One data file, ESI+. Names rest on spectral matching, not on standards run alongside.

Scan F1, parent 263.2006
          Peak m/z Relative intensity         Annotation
            71.049                206           C4H7O+
            79.054                100            C6H7+
            81.070                330            C6H9+
            83.086                108           C6H11+
            85.065                162           C5H9O+
            91.054                 92            C7H7+
            93.070                299            C7H9+
            95.049                 73           C6H7O+
            95.086                458           C7H11+
            97.065                 62           C6H9O+
           105.070                186            C8H9+
           107.086                294           C8H11+
           109.065                101           C7H9O+
           109.101                432           C8H13+
           111.081                 69          C7H11O+
           119.086                108           C9H11+
           121.101                201           C9H13+
           123.080                119          C8H11O+
           123.117                 65           C9H15+
           125.096                 61          C8H13O+
           131.086                121          C10H11+
           133.102                134          C10H13+
           135.117                119          C10H15+
           145.101                174          C11H13+
           147.117                 94          C11H15+
           149.132                334          C11H17+
           157.102                 96
           159.117                 62          C12H15+
           161.133                 75          C12H17+
           171.117                105
           185.132                 59 C14H17+ (C3H10O2 lost)
           187.148                227 C14H19+ (C3H8O2 lost)
           203.179                 72 C15H23+ (C2H4O2 lost)
           227.180                143 C17H23+ (2 H2O lost)
           245.190                155 C17H25O+ (H2O lost)
           263.201                999        precursor
What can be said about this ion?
The ion is C17H27O2+. (p = 1.00). It comes off at 3.7 min.

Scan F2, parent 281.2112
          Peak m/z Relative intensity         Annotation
            71.049                117           C4H7O+
            79.054                156            C6H7+
            81.070                924            C6H9+
            82.945                 72
            83.086                191           C6H11+
            84.960                 78
            85.065                 94           C5H9O+
            91.054                140            C7H7+
            93.070                298            C7H9+
            95.086                999           C7H11+
            97.101                 90           C7H13+
            99.080                 77          C6H11O+
           105.070                138            C8H9+
           107.085                350           C8H11+
           109.101                481           C8H13+
           111.081                 57          C7H11O+
           119.085                107           C9H11+
           121.101                477           C9H13+
           123.080                 68          C8H11O+
           123.117                148           C9H15+
           125.096                157          C8H13O+
           133.101                117          C10H13+
           135.117                177          C10H15+
           139.112                105          C9H15O+
           145.101                100          C11H13+
           147.117                310          C11H15+
           149.132                146          C11H17+
           157.121                 73         C9H17O2+
           161.133                124          C12H17+
           175.148                 68          C13H19+
           203.179                466 C15H23+ (C2H6O3 lost)
           217.195                 84 C16H25+ (CH2O2 + H2O lost)
           221.189                193 C15H25O+ (C2H4O2 lost)
           239.201                 83 C15H27O2+ (C2H2O lost)
           245.191                 78
           263.201                323 C17H27O2+ (H2O lost)
What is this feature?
The ion is C17H29O3+. (p = 0.98). It comes off at 3.6 min.

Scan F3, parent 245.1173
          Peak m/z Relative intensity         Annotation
            79.054                105            C6H7+
            91.054                127            C7H7+
           105.069                 93            C8H9+
           107.085                999           C8H11+
           129.070                 61           C10H9+
           135.081                125          C9H11O+
           157.099                 61
           177.092                 88 C11H13O2+ (C4H4O lost)
           203.070                535 C12H11O3+ (C3H6 lost)
           203.108                 71
           221.081                513
           222.009                 58
           245.118                524        precursor
Which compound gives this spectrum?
The ion is C15H17O3+. (p = 1.00). It comes off at 3.2 min.
Chance of each structure for C15H18O4 [M+H-H2O]+: Cyclogregatin, CCC=CC=CC1(C)OC2=C(C(=O)CC(C)O2)C1=O (0.10); something else (0.90)

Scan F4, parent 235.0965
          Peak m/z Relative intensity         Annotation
            79.054                295            C6H7+
            83.049                183           C5H7O+
            83.920                 33
            91.054                208            C7H7+
           105.070                116            C8H9+
           107.086                999           C8H11+
           109.065                 42           C7H9O+
           117.070                 34
           119.086                104           C9H11+
           129.070                 46           C10H9+
           135.080                225          C9H11O+
           147.080                198 C10H11O+ (C3H4O3 lost)
           157.126                 27
           175.075                251 C11H11O2+ (C2H4O2 lost)
           203.070                149 C12H11O3+ (CH4O lost)
           207.102                 36
           221.082                190
           235.097                106        precursor
Identity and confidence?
The ion is C13H15O4+. (p = 1.00). It comes off at 3.1 min.

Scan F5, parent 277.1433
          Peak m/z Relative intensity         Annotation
            79.054                259            C6H7+
            83.049                113           C5H7O+
            84.960                 49
            87.913                 50
            91.054                146            C7H7+
            93.070                122            C7H9+
            99.044                868          C5H7O2+
           105.070                139            C8H9+
           107.086                689           C8H11+
           109.101                999           C8H13+
           119.085                 62           C9H11+
           121.064                 76           C8H9O+
           129.070                 64           C10H9+
           131.085                146          C10H11+
           135.080                313          C9H11O+
           149.096                130         C10H13O+
           159.080                156         C11H11O+
           163.110                 62
           165.054                 60          C9H9O3+
           175.074                121
           177.091                532        C11H13O2+
           187.885                 52
           190.063                 53
           203.070                170 C12H11O3+ (C4H10O lost)
           205.086                280 C12H13O3+ (C4H8O lost)
           213.922                177
           221.081                199 C12H13O4+ (C4H8 lost)
           223.097                137 C12H15O4+ (C4H6 lost)
           227.008                 50
Identity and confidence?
The ion is C16H21O4+. (p = 1.00). It comes off at 3.1 min.

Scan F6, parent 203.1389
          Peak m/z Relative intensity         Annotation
            82.945                 80
            84.960                240
           100.039                181         C4H6NO2+
           102.970                 76
           107.064                 73
           126.055                325 C6H8NO2+ (C3H11NO lost)
           158.081                999 C7H12NO3+ (C2H7N lost)
           161.062                 61
           162.007                 89
           164.172                 69
           171.112                477 C8H15N2O2+ (CH4O lost)
           203.140                153        precursor
Annotation?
The ion is C9H19N2O3+. (p = 0.96). It comes off at 0.5 min.

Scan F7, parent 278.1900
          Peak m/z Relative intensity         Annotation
            70.065                  6
            84.081                100          C5H10N+
            85.089                  6
            91.054                404 C7H7+ benzyl/tropylium
           103.054                  8            C8H7+
           105.070                349            C8H9+
           115.054                 21            C9H7+
           117.070                309            C9H9+
           129.070                 49           C10H9+
           141.070                 17           C11H9+
           153.070                  5
           155.085                 95          C12H11+
           178.077                 46         C14H10+•
           179.085                 47 C14H11+ (C6H13N lost)
           191.085                204 C15H11+ (C5H13N lost)
           192.093                 12
           193.101                 22 C15H13+ (C5H11N lost)
           203.085                 32
           204.093                 35
           205.101                100 C16H13+ from *C=C1c2ccccc2CCc2ccccc21
           207.117                  8 C16H15+ from *C=C1c2ccccc2CCc2ccccc21
           213.922                  6
           217.101                  7
           218.109                115         C17H14+•
           231.117                  9
           233.132                373 C18H17+ (C2H7N lost)
           278.190                999        precursor
Annotation?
Neutral formula C20H23N ([M+H]+); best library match Amitriptyline, SMILES CN(C)CCC=C1c2ccccc2CCc2ccccc21. Stereochemistry is not determined. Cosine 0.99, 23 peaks. It comes off at 1.1 min.

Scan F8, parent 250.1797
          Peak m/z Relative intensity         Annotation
            79.054                271            C6H7+
            81.034                182           C5H5O+
            81.070                 71            C6H9+
            91.054                 45            C7H7+
            93.070                114            C7H9+
            95.049                 62           C6H7O+
            95.086                 18
           105.070                 42            C8H9+
           107.049                669           C7H7O+
           107.085                 33           C8H11+
           109.065                 23
           111.095                 18
           119.086                 22
           121.064                 19
           121.101                 22
           131.085                 49          C10H11+
           133.101                 38          C10H13+
           135.080                 18
           147.080                 44         C10H11O+
           147.117                 25
           159.080                 25
           161.131                 20
           164.107                255 C10H14NO+ (C5H10O lost)
           175.112                 36 C12H15O+ (C3H9NO lost)
           185.928                 66
           190.980                 21
           203.938                199
           208.943                138
           226.954                240
           232.170                101 C15H22NO+ (H2O lost)
           250.180                999        precursor
Identity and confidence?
Likely formula C15H23NO2 ([M+H]+, ion C15H24NO2+). (p = 0.90). It comes off at 0.4 min.
Chance of each structure for C15H23NO2 [M+H]+: CC(=CCC1NC(c2ccoc2)CCC1C)CO (0.30); something else (0.70)

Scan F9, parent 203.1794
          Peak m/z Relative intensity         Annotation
            81.070                130            C6H9+
            91.054                 57            C7H7+
            93.070                147            C7H9+
            95.086                252           C7H11+
           105.063                 33
           105.070                101 C8H9+ (C7H14 lost)
           107.086                145 C8H11+ (C7H12 lost)
           109.101                 74 C8H13+ (C7H10 lost)
           119.086                 45 C9H11+ (C6H12 lost)
           121.101                264 C9H13+ (C6H10 lost)
           123.117                 32 C9H15+ (C6H8 lost)
           133.101                120 C10H13+ (C5H10 lost)
           135.117                113 C10H15+ (C5H8 lost)
           147.117                269 C11H15+ (C4H8 lost)
           161.133                102 C12H17+ (C3H6 lost)
           175.148                 80 C13H19+ (C2H4 lost)
           203.180                999        precursor
Annotation?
The ion is C15H23+. (p = 1.00). It comes off at 3.7 min.

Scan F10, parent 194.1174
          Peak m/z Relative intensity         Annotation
           107.049                110 C7H7O+ (C4H9NO lost)
           135.044                896 C8H7O2+ (C3H9N lost)
           194.117                999        precursor
What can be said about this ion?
The ion is C11H16NO2+. (p = 0.99). It comes off at 0.6 min.

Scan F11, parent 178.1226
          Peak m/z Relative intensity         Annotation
            88.022                 60
            88.968                 34
            91.054                355 C7H7+ (C4H9NO lost)
           119.049                725 C8H7O+ (C3H9N lost)
           119.928                 21
           128.951                106
           146.961                 76
           173.803                 20
           178.123                999        precursor
Best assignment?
The ion is C11H16NO+. (p = 1.00). It comes off at 0.7 min.

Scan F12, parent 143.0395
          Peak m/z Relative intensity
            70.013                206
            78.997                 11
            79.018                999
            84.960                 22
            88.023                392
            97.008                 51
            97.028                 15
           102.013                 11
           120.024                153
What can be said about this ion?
Not annotated. It comes off at 2.8 min.

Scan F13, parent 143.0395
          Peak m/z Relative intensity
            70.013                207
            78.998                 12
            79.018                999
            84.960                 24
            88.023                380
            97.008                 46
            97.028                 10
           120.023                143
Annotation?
Unassigned. It comes off at 1.2 min.

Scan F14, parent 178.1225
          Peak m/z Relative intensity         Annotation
            87.008                 18
            88.022                 68
            91.054                343 C7H7+ (C4H9NO lost)
           119.049                600 C8H7O+ (C3H9N lost)
           128.951                 70
           146.961                 41
           155.975                 24
           172.952                 45
           178.122                999        precursor
What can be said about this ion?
The ion is C11H16NO+. (p = 1.00). It comes off at 0.2 min.

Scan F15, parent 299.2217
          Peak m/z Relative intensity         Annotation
            71.050                 73           C4H7O+
            79.054                141            C6H7+
            81.070                761            C6H9+
            83.086                185           C6H11+
            85.065                 68           C5H9O+
            91.054                 69            C7H7+
            93.070                275            C7H9+
            95.086                983           C7H11+
            97.101                 61           C7H13+
            99.080                 70          C6H11O+
           105.070                147            C8H9+
           107.086                331           C8H11+
           109.101                510           C8H13+
           111.080                 69          C7H11O+
           119.086                112           C9H11+
           121.101                578           C9H13+
           123.117                149           C9H15+
           125.096                289          C8H13O+
           133.101                166          C10H13+
           135.117                188          C10H15+
           139.112                124          C9H15O+
           147.117                302          C11H15+
           149.133                 89          C11H17+
           157.122                114         C9H17O2+
           161.132                149          C12H17+
           163.148                125          C12H19+
           187.148                 57          C14H19+
           203.179                999 C15H23+ (C2H8O4 lost)
           221.190                601 C15H25O+ (C2H6O3 lost)
           227.180                 56 C17H23+ (H8O4 lost)
           235.206                105 C16H27O+ (CH2O2 + H2O lost)
           239.201                434 C15H27O2+ (C2H4O2 lost)
           245.190                 80 C17H25O+ (3 H2O lost)
           257.211                310 C15H29O3+ (C2H2O lost)
           263.201                396 C17H27O2+ (2 H2O lost)
           281.211                366 C17H29O3+ (H2O lost)
Identity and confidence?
The ion is C17H31O4+. (p = 1.00). It comes off at 3.7 min.

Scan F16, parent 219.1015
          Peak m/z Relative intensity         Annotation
            79.054                263            C6H7+
            83.049                137           C5H7O+
            85.028                112          C4H5O2+
            91.054                 78            C7H7+
            93.070                176            C7H9+
           105.070                131            C8H9+
           107.049                 98           C7H7O+
           107.085                246           C8H11+
           117.070                101            C9H9+
           121.065                128 C8H9O+ (C5H6O2 lost)
           130.077                 67
           131.085                 96 C10H11+ (C3H4O3 lost)
           135.044                 71 C8H7O2+ (C5H8O lost)
           135.080                999 C9H11O+ (C4H4O2 lost)
           139.038                 75 C7H7O3+ (C6H8 lost)
           145.101                120 C11H13+ (C2H2O3 lost)
           147.044                 76 C9H7O2+ (C4H8O lost)
           149.095                146 C10H13O+ (C3H2O2 lost)
           151.812                 58
           159.081                100 C11H11O+ (C2H4O2 lost)
           165.054                 91 C9H9O3+ (C4H6 lost)
           173.096                124 C12H13O+ (CH2O2 lost)
           177.091                980 C11H13O2+ (C2H2O lost)
           191.107                105 C12H15O2+ (CO lost)
           201.091                217 C13H13O2+ (H2O lost)
           201.110                 70
           219.102                789        precursor
Identity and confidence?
The ion is C13H15O3+. (p = 1.00). It comes off at 2.4 min.

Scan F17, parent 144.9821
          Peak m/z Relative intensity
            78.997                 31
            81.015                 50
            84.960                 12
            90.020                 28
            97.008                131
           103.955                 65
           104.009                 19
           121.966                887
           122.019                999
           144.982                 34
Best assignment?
Unassigned. It comes off at 2.7 min.

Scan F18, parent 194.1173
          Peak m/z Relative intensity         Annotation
           107.049                107 C7H7O+ (C4H9NO lost)
           135.044                886 C8H7O2+ (C3H9N lost)
           149.060                  9
           194.117                999        precursor
What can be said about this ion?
The ion is C11H16NO2+. (p = 0.99). It comes off at 0.1 min.

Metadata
Mass spectrometer: Q Exactive
Sample: run type: standard; method: Q Exactive, Scherzo column; material: leucinostatin A and B authentic standard
Study: Fungal symbiont annotation validation
Tags: Fungal symbiont
Repository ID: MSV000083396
